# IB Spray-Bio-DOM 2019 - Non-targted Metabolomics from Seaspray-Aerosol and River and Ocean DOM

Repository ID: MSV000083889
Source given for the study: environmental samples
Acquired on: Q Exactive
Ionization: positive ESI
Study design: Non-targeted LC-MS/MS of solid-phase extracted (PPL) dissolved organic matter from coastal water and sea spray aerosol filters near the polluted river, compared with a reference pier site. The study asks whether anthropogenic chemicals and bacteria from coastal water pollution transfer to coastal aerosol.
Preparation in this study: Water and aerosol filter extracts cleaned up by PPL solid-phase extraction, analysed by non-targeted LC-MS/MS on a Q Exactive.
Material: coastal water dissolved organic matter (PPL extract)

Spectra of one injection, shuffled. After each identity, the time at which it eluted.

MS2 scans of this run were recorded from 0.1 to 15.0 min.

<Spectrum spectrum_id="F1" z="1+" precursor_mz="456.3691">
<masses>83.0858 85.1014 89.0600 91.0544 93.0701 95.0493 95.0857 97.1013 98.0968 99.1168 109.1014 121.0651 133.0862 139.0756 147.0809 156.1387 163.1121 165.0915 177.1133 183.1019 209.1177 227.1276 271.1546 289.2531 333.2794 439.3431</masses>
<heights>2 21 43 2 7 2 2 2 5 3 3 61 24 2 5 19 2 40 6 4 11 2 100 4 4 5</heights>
<label>"" "C6H13+" "" "" "C7H9+" "" "" "" "" "" "" "C8H9O+" "" "" "C10H11O+" "C9H18NO+" "" "C10H13O2+" "" "C10H15O3+" "C12H17O3+" "" "C14H23O5+" "" "" "C26H47O5+ loss of NH3"</label>
</Spectrum>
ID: Ion C26H50NO5+, likely [M+NH4]+ of C26H46O5; structure open. Estimated probability 0.99. RT = 11.2 min

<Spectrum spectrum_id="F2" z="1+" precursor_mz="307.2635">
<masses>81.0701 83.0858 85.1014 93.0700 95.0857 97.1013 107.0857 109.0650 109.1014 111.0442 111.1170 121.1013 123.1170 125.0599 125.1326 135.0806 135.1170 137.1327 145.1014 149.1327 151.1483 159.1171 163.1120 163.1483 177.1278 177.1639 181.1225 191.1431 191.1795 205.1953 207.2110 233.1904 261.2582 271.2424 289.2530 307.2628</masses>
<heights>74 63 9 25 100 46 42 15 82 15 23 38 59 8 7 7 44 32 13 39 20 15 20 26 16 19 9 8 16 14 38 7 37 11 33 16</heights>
<label>"C6H9+" "C6H11+" "C6H13+" "C7H9+" "C7H11+" "C7H13+" "C8H11+" "C7H9O+" "C8H13+" "C6H7O2+" "C8H15+" "" "C9H15+" "C7H9O2+" "C9H17+" "C9H11O+" "C10H15+" "C10H17+" "C11H13+" "C11H17+" "C11H19+" "C12H15+" "C11H15O+" "C12H19+" "C12H17O+" "C13H21+" "C11H17O2+" "C13H19O+" "C14H23+" "C15H25+" "C15H27+" "C16H25O+ loss of C4H10O" "C19H33+ loss of CH2O2" "C20H31+ loss of 2 H2O" "C20H33O+ loss of H2O" "precursor"</label>
</Spectrum>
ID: The ion is C20H35O2+. Estimated probability 1.00. RT = 11.0 min

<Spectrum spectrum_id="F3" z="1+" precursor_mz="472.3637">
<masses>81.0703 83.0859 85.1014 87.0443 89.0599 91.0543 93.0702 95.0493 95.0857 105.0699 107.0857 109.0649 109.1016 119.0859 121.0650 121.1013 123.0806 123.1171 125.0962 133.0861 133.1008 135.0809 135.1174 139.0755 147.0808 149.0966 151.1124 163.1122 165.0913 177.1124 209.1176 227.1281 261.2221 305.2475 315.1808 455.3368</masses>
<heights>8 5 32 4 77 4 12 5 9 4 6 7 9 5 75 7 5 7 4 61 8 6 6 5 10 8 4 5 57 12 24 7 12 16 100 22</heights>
<label>"C6H9+" "C6H11+" "C6H13+" "" "" "C7H7+" "C7H9+" "C6H7O+" "C7H11+" "" "C8H11+" "C7H9O+" "C8H13+" "C9H11+" "C8H9O+" "" "" "C9H15+" "" "" "C10H13+" "C9H11O+" "C10H15+" "C8H11O2+" "C10H11O+" "C10H13O+" "C10H15O+" "C11H15O+" "C10H13O2+" "" "C12H17O3+" "C12H19O4+" "" "" "C16H27O6+" "C26H47O6+ loss of NH3"</label>
</Spectrum>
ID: The ion is C26H50NO6+. Likely class: Benzene and substituted derivatives. Estimated probability 1.00. RT = 10.9 min

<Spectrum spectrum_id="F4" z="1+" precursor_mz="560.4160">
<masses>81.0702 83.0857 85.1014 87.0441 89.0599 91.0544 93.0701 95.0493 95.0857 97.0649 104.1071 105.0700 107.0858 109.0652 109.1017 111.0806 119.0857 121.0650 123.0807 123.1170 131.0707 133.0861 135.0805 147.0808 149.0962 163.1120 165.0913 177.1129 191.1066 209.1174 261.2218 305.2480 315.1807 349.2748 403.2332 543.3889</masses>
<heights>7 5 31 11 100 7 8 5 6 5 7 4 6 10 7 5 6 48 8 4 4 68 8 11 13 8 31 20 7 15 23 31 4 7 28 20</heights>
<label>"C6H9+" "C6H11+" "C6H13+" "C4H7O2+" "" "C7H7+" "C7H9+" "C6H7O+" "C7H11+" "C6H9O+" "" "C8H9+" "C8H11+" "C7H9O+" "C8H13+" "C7H11O+" "C9H11+" "C8H9O+" "" "" "C6H11O3+" "" "C9H11O+" "C10H11O+" "C10H13O+" "C11H15O+" "C10H13O2+" "" "C12H15O2+" "C12H17O3+" "C18H29O+" "C20H33O2+" "C16H27O6+" "" "C20H35O8+" "C30H55O8+ loss of NH3"</label>
</Spectrum>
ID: The ion is C30H58NO8+. Estimated probability 0.99. RT = 10.9 min

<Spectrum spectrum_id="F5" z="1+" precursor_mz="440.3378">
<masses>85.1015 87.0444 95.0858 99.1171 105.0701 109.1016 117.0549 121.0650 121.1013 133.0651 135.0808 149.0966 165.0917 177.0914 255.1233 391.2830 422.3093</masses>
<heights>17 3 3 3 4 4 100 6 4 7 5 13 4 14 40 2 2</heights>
<label>"C6H13+" "" "" "" "" "" "C5H9O3+" "C8H9O+" "" "C9H9O+" "C9H11O+" "C10H13O+" "" "C11H13O2+" "C13H19O5+" "" ""</label>
</Spectrum>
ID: Best ion formula, uncertain: C25H46NO5+. Estimated probability 0.80. RT = 11.4 min

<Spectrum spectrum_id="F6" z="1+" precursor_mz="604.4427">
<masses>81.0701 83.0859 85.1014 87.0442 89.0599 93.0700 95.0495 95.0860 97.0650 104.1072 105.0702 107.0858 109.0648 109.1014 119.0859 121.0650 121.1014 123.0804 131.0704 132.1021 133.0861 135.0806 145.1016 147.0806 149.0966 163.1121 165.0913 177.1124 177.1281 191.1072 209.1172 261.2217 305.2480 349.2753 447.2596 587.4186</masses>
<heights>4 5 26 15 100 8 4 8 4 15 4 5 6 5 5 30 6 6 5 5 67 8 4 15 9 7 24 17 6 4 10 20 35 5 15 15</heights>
<label>"" "C6H11+" "C6H13+" "C4H7O2+" "" "C7H9+" "" "C7H11+" "" "" "C8H9+" "C8H11+" "C7H9O+" "C8H13+" "C9H11+" "C8H9O+" "" "" "C6H11O3+" "" "" "C9H11O+" "" "C10H11O+" "C10H13O+" "C11H15O+" "C10H13O2+" "" "C12H17O+" "C12H15O2+" "C12H17O3+" "C18H29O+" "C20H33O2+" "" "C22H39O9+" ""</label>
</Spectrum>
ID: The ion is C32H62NO9+. Likely class: Phenol ethers. Estimated probability 0.99. RT = 10.8 min

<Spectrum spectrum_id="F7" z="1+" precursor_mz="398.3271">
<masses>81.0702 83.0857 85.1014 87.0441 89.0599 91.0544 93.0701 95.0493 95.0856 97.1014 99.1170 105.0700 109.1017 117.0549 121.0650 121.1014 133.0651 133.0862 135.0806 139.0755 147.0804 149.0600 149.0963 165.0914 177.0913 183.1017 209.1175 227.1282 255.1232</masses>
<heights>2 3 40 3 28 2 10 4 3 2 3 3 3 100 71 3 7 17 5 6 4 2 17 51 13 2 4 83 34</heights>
<label>"" "" "C6H13+" "" "" "" "C7H9+" "C6H7O+" "" "" "" "" "" "C5H9O3+" "C8H9O+" "" "C9H9O+" "" "C9H11O+" "C8H11O2+" "" "" "C10H13O+" "C10H13O2+" "C11H13O2+" "" "" "C12H19O4+" ""</label>
</Spectrum>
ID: Ion C23H44NO4+, likely [M+NH4]+ of C23H40O4; structure open. Estimated probability 0.93. RT = 11.0 min

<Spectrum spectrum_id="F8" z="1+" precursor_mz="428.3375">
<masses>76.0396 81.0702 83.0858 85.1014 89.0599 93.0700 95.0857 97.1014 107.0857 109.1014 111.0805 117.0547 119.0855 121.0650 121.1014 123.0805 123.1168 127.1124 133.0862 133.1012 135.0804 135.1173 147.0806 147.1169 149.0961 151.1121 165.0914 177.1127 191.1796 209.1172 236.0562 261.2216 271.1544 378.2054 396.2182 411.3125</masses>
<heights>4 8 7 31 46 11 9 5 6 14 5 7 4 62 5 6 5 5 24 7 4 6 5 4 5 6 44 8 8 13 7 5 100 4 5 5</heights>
<label>"" "C6H9+" "C6H11+" "C6H13+" "" "C7H9+" "C7H11+" "C7H13+" "C8H11+" "C8H13+" "C7H11O+" "C5H9O3+" "" "C8H9O+" "" "" "C9H15+" "C8H15O+" "" "C10H13+" "" "C10H15+" "C10H11O+" "" "C10H13O+" "C10H15O+" "C10H13O2+" "" "C14H23+" "C12H17O3+" "" "" "C14H23O5+" "" "" "C24H43O5+ loss of NH3"</label>
</Spectrum>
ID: The ion is C24H46NO5+. Estimated probability 1.00. RT = 10.9 min

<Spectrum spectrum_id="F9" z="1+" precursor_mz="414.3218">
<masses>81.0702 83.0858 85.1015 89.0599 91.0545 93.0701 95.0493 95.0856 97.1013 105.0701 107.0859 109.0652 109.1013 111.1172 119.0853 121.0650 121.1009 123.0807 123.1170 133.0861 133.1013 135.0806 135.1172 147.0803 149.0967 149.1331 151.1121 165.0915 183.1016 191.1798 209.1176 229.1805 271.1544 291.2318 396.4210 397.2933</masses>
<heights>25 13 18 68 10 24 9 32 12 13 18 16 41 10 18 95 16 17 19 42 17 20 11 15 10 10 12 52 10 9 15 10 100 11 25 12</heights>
<label>"C6H9+" "C6H11+" "C6H13+" "" "C7H7+" "C7H9+" "C6H7O+" "C7H11+" "C7H13+" "C8H9+" "C8H11+" "C7H9O+" "C8H13+" "C8H15+" "C9H11+" "C8H9O+" "" "" "C9H15+" "" "C10H13+" "C9H11O+" "C10H15+" "C10H11O+" "C10H13O+" "C11H17+" "C10H15O+" "C10H13O2+" "C10H15O3+" "C14H23+" "C12H17O3+" "C13H25O3+" "C14H23O5+" "" "" ""</label>
</Spectrum>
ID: The ion is C23H44NO5+. Estimated probability 0.99. RT = 10.8 min

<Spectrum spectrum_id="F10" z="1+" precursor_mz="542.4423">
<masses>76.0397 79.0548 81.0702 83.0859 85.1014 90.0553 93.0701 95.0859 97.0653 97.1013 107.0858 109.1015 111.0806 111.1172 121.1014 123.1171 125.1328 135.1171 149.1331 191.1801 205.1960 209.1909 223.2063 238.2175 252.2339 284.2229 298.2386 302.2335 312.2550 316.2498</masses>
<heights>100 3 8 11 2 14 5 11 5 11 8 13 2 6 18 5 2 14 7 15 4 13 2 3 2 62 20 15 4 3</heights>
<label>"C2H6NO2+" "" "C6H9+" "C6H11+" "" "C3H8NO2+" "C7H9+" "C7H11+" "C6H9O+" "C7H13+" "C8H11+" "C8H13+" "" "C8H15+" "" "C9H15+" "" "C10H15+" "C11H17+" "C14H23+" "C15H25+" "C14H25O+" "" "" "" "C16H30NO3+" "C17H32NO3+" "C16H32NO4+" "" ""</label>
</Spectrum>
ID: The ion is C31H60NO6+. Likely class: Carboxylic acids and derivatives. Estimated probability 0.98. RT = 12.3 min

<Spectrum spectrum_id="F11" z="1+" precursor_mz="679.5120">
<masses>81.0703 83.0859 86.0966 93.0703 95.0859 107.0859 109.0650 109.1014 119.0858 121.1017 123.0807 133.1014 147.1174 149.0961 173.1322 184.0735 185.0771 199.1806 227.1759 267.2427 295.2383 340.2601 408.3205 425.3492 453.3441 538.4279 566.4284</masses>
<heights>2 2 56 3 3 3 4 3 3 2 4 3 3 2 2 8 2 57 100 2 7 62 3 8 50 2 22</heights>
<label>"" "" "C5H12N+" "" "" "" "" "" "" "" "" "" "" "" "" "" "" "C11H23N2O+" "C12H23N2O2+" "" "C17H31N2O2+" "C18H34N3O3+" "" "C23H45N4O3+" "C24H45N4O4+" "" "C30H56N5O5+"</label>
</Spectrum>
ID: The ion is C36H67N6O6+. Likely class: Carboxylic acids and derivatives. Estimated probability 0.99. RT = 11.0 min

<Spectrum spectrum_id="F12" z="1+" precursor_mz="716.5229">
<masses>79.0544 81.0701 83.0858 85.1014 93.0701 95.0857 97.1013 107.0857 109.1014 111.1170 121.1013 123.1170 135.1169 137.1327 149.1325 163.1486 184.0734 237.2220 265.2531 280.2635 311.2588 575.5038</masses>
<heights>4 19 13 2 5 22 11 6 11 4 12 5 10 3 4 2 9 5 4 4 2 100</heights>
<label>"" "C6H9+" "C6H11+" "" "C7H9+" "C7H11+" "C7H13+" "C8H11+" "C8H13+" "" "" "C9H15+" "C10H15+" "" "C11H17+" "" "C5H15NO4P+" "C16H29O+" "" "C18H34NO+" "" "C37H67O4+"</label>
</Spectrum>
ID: The ion is C39H75NO8P+. Likely class: Glycerophospholipids. Estimated probability 1.00. RT = 10.9 min

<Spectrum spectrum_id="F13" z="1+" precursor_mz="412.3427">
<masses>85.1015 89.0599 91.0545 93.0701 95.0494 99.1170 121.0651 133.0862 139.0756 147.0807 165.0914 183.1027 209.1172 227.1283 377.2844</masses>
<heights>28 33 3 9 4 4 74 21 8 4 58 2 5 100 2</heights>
<label>"C6H13+" "" "" "C7H9+" "C6H7O+" "C7H15+" "C8H9O+" "" "C8H11O2+" "C10H11O+" "C10H13O2+" "C10H15O3+" "C12H17O3+" "C12H19O4+" ""</label>
</Spectrum>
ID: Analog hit: MG 18:3 | [M+NH4]+ | delta +42.0470 | +C3H6. Formula C24H42O4, [M+NH4]+. Probably C3H6 more (longer chain); the site is not known. RT = 11.2 min

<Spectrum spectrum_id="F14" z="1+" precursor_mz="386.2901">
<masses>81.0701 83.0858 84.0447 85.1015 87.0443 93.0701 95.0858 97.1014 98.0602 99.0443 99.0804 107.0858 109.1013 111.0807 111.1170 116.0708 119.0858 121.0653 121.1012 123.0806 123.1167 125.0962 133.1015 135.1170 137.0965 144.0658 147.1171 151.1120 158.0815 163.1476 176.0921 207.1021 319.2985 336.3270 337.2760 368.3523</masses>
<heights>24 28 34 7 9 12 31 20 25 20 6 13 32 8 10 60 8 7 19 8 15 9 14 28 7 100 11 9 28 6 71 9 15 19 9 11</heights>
<label>"C6H9+" "C6H11+" "C4H6NO+" "C6H13+" "C4H7O2+" "C7H9+" "C7H11+" "C7H13+" "C5H8NO+" "C5H7O2+" "C6H11O+" "C8H11+" "C8H13+" "C7H11O+" "C8H15+" "C5H10NO2+" "C9H11+" "C8H9O+" "" "" "C9H15+" "C8H13O+" "C10H13+" "C10H15+" "C9H13O+" "C6H10NO3+" "C11H15+" "C10H15O+" "C7H12NO3+" "C12H19+" "C7H14NO4+" "C12H15O3+" "" "" "" ""</label>
</Spectrum>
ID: Ion C21H40NO5+, likely [M+H]+ of C21H39NO5; structure open. Likely class: Carboxylic acids and derivatives. Estimated probability 0.97. RT = 11.0 min.
Chance of each structure for C21H39NO5 [M+H]+: dimethyl 2-(tetradecanoylamino)pentanedioate, CCCCCCCCCCCCCC(=O)NC(CCC(=O)OC)C(=O)OC 0.21 | something else 0.79

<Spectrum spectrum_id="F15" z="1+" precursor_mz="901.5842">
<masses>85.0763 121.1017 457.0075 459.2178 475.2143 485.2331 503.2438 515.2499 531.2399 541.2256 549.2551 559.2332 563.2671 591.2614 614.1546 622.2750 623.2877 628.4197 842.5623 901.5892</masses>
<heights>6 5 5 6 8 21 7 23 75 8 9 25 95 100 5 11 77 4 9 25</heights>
<label>"C4H9N2+" "" "" "" "C30H27N4O2+" "" "" "" "C33H31N4O3+" "" "" "C34H31N4O4+" "C34H35N4O4+" "C35H35N4O5+" "" "" "C36H39N4O6+" "" "" "precursor"</label>
</Spectrum>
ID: Ion C56H77N4O6+, likely [M+H]+ of C56H76N4O6; structure open. Likely class: Tetrapyrroles and derivatives. Estimated probability 0.93. RT = 11.5 min
